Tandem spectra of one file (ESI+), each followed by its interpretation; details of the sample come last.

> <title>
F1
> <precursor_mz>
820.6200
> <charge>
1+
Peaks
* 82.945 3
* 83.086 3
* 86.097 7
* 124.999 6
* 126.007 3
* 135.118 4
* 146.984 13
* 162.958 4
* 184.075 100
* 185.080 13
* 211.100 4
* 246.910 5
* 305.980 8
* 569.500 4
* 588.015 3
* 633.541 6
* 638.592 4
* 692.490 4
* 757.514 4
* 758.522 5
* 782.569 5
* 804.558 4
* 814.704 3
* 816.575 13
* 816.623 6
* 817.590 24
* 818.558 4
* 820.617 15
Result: Ion C48H87NO7P+, likely [M+H]+ of C48H86NO7P; structure open. Likely class: Glycerophospholipids. Elutes at 13.9 min.

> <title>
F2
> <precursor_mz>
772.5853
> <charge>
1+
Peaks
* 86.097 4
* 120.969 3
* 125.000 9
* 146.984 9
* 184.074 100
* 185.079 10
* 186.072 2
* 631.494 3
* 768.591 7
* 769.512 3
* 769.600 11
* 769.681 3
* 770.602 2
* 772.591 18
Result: Ion C43H83NO8P+, likely [M+H]+ of C43H82NO8P; structure open. Likely class: Glycerophospholipids. Elutes at 14.1 min.

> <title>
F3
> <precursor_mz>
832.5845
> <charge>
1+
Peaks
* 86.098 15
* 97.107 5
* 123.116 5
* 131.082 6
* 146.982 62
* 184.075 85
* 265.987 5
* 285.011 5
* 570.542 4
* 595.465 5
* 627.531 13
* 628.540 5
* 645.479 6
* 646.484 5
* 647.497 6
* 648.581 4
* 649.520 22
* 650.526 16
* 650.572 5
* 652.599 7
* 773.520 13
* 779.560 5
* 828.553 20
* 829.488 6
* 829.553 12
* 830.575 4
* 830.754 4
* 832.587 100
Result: Ion formula C46H84NNaO8P+; adduct and structure open. Likely class: Glycerophospholipids. Another ion of the same compound would help confirm this. Elutes at 14.1 min.

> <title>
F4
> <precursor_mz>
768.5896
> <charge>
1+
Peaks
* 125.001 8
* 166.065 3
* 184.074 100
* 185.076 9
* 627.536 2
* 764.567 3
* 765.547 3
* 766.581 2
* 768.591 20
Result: Level 3: PC O-36:4 | C44H82NO7P | [M+H]+. Only the total of carbons and double bonds is known. Elutes at 14.1 min.

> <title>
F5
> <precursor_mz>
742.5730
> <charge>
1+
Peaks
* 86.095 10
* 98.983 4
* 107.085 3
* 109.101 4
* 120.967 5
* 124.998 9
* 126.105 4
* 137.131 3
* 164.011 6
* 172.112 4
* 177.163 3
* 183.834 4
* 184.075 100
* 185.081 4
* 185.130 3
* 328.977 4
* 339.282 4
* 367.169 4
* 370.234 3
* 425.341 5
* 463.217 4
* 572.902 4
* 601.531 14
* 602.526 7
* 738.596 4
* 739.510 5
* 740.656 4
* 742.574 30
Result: Lipid: PC O-34:3 (C42H80NO7P, [M+H]+). Elutes at 14.1 min.

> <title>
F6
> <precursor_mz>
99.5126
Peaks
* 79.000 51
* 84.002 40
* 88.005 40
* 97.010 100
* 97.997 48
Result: No annotation. Elutes at 14.1 min.

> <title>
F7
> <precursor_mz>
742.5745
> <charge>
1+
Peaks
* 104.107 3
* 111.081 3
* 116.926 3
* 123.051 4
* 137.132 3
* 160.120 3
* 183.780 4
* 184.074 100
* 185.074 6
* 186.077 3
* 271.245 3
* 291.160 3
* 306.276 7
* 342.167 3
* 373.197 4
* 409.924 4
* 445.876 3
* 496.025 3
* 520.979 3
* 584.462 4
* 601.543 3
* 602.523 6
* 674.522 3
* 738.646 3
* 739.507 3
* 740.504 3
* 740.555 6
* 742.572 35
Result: ether phosphatidylcholine; PC O-34:3; C42H80NO7P; [M+H]+. Elutes at 14.2 min.

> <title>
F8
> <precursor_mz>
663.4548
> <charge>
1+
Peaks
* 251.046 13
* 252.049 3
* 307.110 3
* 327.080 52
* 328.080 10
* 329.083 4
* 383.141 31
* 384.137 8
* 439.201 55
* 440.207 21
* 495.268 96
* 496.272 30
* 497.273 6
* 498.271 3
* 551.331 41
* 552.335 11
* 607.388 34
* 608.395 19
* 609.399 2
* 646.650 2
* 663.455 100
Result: Assigned ions: 551.331 C34H48O4P+, 495.268 C30H40O4P+, 383.141 C22H24O4P+. C42H63O4P, seen as [M+H]+. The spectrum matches Tris(2,4-di-tert-butylphenyl)phosphate, c1cc(OP(=O)(Oc2ccc(C(C)(C)C)cc2C(C)(C)C)Oc2ccc(C(C)(C)C)cc2C(C)(C)C)c(C(C)(C)C)cc1C(C)(C)C (MSI level 2). Belongs to Organic phosphoric acids and derivatives. Elutes at 14.4 min.

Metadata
Species: Homo sapiens
Acquired on: maXis 4G
Study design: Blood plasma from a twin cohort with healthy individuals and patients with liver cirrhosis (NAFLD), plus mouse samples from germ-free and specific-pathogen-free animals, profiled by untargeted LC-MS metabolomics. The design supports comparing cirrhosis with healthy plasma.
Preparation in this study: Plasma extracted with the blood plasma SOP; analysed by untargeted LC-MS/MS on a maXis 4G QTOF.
Clinical group: healthy
Material: blood plasma
Dataset: Nobel twin study blood plasma
Repository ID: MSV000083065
